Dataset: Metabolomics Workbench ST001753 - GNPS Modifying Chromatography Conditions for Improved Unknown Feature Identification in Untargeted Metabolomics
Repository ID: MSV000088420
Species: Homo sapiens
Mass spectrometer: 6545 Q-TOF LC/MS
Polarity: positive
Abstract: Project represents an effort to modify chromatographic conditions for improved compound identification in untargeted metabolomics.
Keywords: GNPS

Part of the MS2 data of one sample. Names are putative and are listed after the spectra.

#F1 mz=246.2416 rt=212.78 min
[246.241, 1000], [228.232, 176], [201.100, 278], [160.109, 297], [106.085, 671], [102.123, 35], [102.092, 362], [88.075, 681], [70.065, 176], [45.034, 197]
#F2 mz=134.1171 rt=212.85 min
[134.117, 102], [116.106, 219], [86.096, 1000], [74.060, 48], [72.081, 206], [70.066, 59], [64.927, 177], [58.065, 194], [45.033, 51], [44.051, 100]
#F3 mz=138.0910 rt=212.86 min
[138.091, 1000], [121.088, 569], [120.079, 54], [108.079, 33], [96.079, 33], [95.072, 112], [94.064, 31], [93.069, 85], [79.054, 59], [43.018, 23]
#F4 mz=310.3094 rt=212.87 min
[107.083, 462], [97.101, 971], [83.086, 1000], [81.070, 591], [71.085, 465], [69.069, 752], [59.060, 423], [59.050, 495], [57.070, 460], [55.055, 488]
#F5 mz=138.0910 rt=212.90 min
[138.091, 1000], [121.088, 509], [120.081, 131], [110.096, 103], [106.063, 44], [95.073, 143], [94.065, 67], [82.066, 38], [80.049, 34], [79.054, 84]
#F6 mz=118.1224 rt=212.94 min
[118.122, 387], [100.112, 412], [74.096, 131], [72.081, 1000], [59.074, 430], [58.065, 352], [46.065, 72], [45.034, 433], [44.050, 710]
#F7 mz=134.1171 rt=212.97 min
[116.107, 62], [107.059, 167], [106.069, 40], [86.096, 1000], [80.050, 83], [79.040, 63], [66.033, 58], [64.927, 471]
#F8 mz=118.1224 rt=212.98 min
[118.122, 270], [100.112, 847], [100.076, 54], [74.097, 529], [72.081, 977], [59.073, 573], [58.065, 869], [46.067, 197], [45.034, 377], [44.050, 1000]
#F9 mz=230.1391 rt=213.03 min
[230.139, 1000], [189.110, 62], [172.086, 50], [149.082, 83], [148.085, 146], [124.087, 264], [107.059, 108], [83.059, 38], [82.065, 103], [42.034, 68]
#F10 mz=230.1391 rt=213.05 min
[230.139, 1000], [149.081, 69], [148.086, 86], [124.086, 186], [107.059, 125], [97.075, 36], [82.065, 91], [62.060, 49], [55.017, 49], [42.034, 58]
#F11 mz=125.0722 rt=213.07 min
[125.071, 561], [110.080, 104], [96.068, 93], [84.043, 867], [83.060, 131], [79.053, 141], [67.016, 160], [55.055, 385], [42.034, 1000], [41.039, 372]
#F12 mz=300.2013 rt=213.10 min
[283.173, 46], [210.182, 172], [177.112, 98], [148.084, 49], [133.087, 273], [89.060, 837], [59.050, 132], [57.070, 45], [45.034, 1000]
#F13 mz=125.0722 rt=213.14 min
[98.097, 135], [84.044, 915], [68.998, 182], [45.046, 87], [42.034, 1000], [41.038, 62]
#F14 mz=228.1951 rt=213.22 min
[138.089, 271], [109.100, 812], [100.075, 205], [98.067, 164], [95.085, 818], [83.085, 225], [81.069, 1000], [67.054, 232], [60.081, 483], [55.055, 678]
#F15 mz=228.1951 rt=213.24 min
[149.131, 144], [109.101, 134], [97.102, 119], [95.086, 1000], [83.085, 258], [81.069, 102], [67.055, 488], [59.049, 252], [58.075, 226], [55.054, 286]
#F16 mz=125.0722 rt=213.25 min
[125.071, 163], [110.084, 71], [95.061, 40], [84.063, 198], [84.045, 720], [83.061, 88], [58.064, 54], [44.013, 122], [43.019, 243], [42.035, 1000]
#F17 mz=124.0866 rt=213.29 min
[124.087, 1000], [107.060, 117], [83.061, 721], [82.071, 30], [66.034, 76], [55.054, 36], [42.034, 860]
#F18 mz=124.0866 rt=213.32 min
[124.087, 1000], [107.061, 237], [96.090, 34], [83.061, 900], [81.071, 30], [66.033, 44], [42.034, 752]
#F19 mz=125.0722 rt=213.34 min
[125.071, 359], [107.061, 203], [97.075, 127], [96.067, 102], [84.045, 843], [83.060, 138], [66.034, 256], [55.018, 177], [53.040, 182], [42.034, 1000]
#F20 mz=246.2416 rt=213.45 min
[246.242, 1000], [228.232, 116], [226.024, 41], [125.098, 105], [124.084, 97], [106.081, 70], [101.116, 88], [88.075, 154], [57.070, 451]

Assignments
F1 (246.2416): The ion is C14H32NO2+.
Annotated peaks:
  246.241 C14H32NO2+ precursor
  228.232 C14H30NO+ loss of H2O
  45.034 C2H5O+
F2 (134.1171): Ion C6H16NO2+, likely [M+H]+ of C6H15NO2; structure open.
Annotated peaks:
  134.117 C6H16NO2+ precursor
  116.106 C6H14NO+ loss of H2O
  86.096 C5H12N+ loss of CH4O2
  74.060 C3H8NO+ loss of C3H8O
  72.081 C4H10N+ loss of C2H6O2
  70.066 C4H8N+ loss of C2H8O2
  58.065 C3H8N+ loss of C3H8O2
  45.033 C2H5O+ loss of C4H11NO
F3 (138.0910): Ion C8H12NO+, likely [M+H]+ of C8H11NO; structure open.
Annotated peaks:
  138.091 C8H12NO+ precursor
  121.088 C8H11N+•
  96.079 C6H10N+ loss of C2H2O
  94.064 C6H8N+ loss of C2H4O
  93.069 C7H9+ loss of CH3NO
  79.054 C6H7+ loss of C2H5NO
  43.018 C2H3O+ loss of C6H9N
Candidates, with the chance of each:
  2,4,6-Trimethylpyridine 1-oxide, Cc1cc(C)[n+]([O-])c(C)c1 as [M+H]+ (0.25)
  1-hydroxy-2,4,5-trimethylpyridin-1-ium, Cc1cc(C)[n+](O)cc1C as [M]+ (0.13)
  1-hydroxy-2,3,6-trimethylpyridin-1-ium, Cc1ccc(C)[n+](O)c1C as [M]+ (0.09)
  1-hydroxy-2,3,4-trimethylpyridin-1-ium, Cc1cc[n+](O)c(C)c1C as [M]+ (0.07)
  2,3,5-trimethyl-1-oxidopyridin-1-ium, Cc1cc(C)c(C)[n+]([O-])c1 as [M+H]+ (0.04)
  something else (0.42)
F4 (310.3094): The ion is C20H40NO+.
Annotated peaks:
  97.101 C7H13+
  83.086 C6H11+
  81.070 C6H9+
  71.085 C5H11+
  69.069 C5H9+
  57.070 C4H9+
  55.055 C4H7+
F5 (138.0910): Ion C8H12NO+, likely [M+H]+ of C8H11NO; structure open.
Annotated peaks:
  138.091 C8H12NO+ precursor
  121.088 C8H11N+•
  120.081 C8H10N+ loss of H2O
  110.096 C7H12N+ loss of CO
  94.065 C6H8N+ loss of C2H4O
  82.066 C5H8N+ loss of C3H4O
  80.049 C5H6N+ loss of C3H6O
  79.054 C6H7+ loss of C2H5NO
Candidates, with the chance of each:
  2,4,6-Trimethylpyridine 1-oxide, Cc1cc(C)[n+]([O-])c(C)c1 as [M+H]+ (0.25)
  1-hydroxy-2,4,5-trimethylpyridin-1-ium, Cc1cc(C)[n+](O)cc1C as [M]+ (0.13)
  1-hydroxy-2,3,6-trimethylpyridin-1-ium, Cc1ccc(C)[n+](O)c1C as [M]+ (0.09)
  1-hydroxy-2,3,4-trimethylpyridin-1-ium, Cc1cc[n+](O)c(C)c1C as [M]+ (0.07)
  2,3,5-trimethyl-1-oxidopyridin-1-ium, Cc1cc(C)c(C)[n+]([O-])c1 as [M+H]+ (0.04)
  something else (0.42)
F6 (118.1224): Putatively N,N-Diethylethanolamine (C6H15NO, [M+H]+): CCN(CC)CCO. Belongs to Organonitrogen compounds.
Annotated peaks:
  118.122 C6H16NO+ precursor
  100.112 C6H14N+ loss of H2O
  74.096 C4H12N+ loss of C2H4O
  72.081 C4H10N+ loss of C2H6O
  58.065 C3H8N+ loss of C3H8O
  46.065 C2H8N+ loss of C4H8O
  45.034 C2H5O+ loss of C4H11N
  44.050 C2H6N+ loss of C4H10O
F7 (134.1171): Ion C6H16NO2+, likely [M+H]+ of C6H15NO2; structure open.
Annotated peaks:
  116.107 C6H14NO+ loss of H2O
  86.096 C5H12N+ loss of CH4O2
F8 (118.1224): Neutral formula C6H15NO ([M+H]+); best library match N,N-Diethylethanolamine, SMILES CCN(CC)CCO. (Organonitrogen compounds).
Annotated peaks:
  118.122 C6H16NO+ precursor
  100.112 C6H14N+ loss of H2O
  74.097 C4H12N+ loss of C2H4O
  72.081 C4H10N+ loss of C2H6O
  58.065 C3H8N+ loss of C3H8O
  45.034 C2H5O+ loss of C4H11N
  44.050 C2H6N+ loss of C4H10O
F9 (230.1391): The ion is C12H16N5+. Class: Diazines.
Annotated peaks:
  230.139 C12H16N5+ precursor
  172.086 C10H10N3+ loss of C2H6N2
  149.082 C7H9N4+ loss of C5H7N
  124.087 C6H10N3+
  107.059 C6H7N2+
  82.065 C5H8N+
  42.034 C2H4N+
F10 (230.1391): The ion is C12H16N5+. Class: Diazines.
Annotated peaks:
  230.139 C12H16N5+ precursor
  148.086 C8H10N3+ loss of C4H6N2
  124.086 C6H10N3+
  107.059 C6H7N2+
  97.075 C5H9N2+
  82.065 C5H8N+
  42.034 C2H4N+
F11 (125.0722): The ion is C6H9N2O+.
Annotated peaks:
  125.071 C6H9N2O+ precursor
  84.043 C4H6NO+ loss of C2H3N
  83.060 C4H7N2+ loss of C2H2O
  55.055 C4H7+ loss of C2H2N2O
  42.034 C2H4N+ loss of C4H5NO
  41.039 C3H5+ loss of C3H4N2O
F12 (300.2013): The ion is C12H30NO7+.
Annotated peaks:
  283.173 C12H27O7+ loss of NH3
  89.060 C4H9O2+
  59.050 C3H7O+
  57.070 C4H9+
  45.034 C2H5O+
F13 (125.0722): The ion is C6H9N2O+.
Annotated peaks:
  84.044 C4H6NO+ loss of C2H3N
  42.034 C2H4N+ loss of C4H5NO
  41.038 C3H5+ loss of C3H4N2O
F14 (228.1951): The ion is C13H26NO2+.
Annotated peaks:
  109.100 C8H13+
  100.075 C5H10NO+
  95.085 C7H11+
  83.085 C6H11+
  81.069 C6H9+
  67.054 C5H7+
  60.081 C3H10N+
  55.055 C4H7+
F15 (228.1951): The ion is C13H26NO2+.
Annotated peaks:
  149.131 C11H17+ loss of C2H9NO2
  109.101 C8H13+
  97.102 C7H13+
  95.086 C7H11+
  83.085 C6H11+
  81.069 C6H9+
  67.055 C5H7+
  59.049 C3H7O+
  55.054 C4H7+
F16 (125.0722): The ion is C6H9N2O+.
Annotated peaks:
  125.071 C6H9N2O+ precursor
  84.045 C4H6NO+ loss of C2H3N
  83.061 C4H7N2+ loss of C2H2O
  44.013 CH2NO+ loss of C5H7N
  43.019 C2H3O+ loss of C4H6N2
  42.035 C2H4N+ loss of C4H5NO
F17 (124.0866): The ion is C6H10N3+.
Annotated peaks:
  124.087 C6H10N3+ precursor
  107.060 C6H7N2+ loss of NH3
  83.061 C4H7N2+ loss of C2H3N
  66.034 C4H4N+ loss of C2H6N2
  55.054 C4H7+ loss of C2H3N3
  42.034 C2H4N+ loss of C4H6N2
F18 (124.0866): The ion is C6H10N3+.
Annotated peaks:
  124.087 C6H10N3+ precursor
  83.061 C4H7N2+ loss of C2H3N
  66.033 C4H4N+ loss of C2H6N2
  42.034 C2H4N+ loss of C4H6N2
F19 (125.0722): The ion is C6H9N2O+.
Annotated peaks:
  125.071 C6H9N2O+ precursor
  107.061 C6H7N2+ loss of H2O
  97.075 C5H9N2+ loss of CO
  84.045 C4H6NO+ loss of C2H3N
  83.060 C4H7N2+ loss of C2H2O
  66.034 C4H4N+ loss of C2H5NO
  55.018 C3H3O+ loss of C3H6N2
  42.034 C2H4N+ loss of C4H5NO
F20 (246.2416): Ion C14H32NO2+, likely [M+H]+ of C14H31NO2; structure open.
Annotated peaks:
  246.242 C14H32NO2+ precursor
  228.232 C14H30NO+ loss of H2O
  88.075 C4H10NO+
  57.070 C4H9+
Candidates, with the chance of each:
  2-[decyl(2-hydroxyethyl)amino]ethanol, CCCCCCCCCCN(CCO)CCO as [M+H]+ (0.42)
  Myristic acid, CCCCCCCCCCCCCC(=O)O as [M+NH4]+ (0.09)
  something else (0.49)
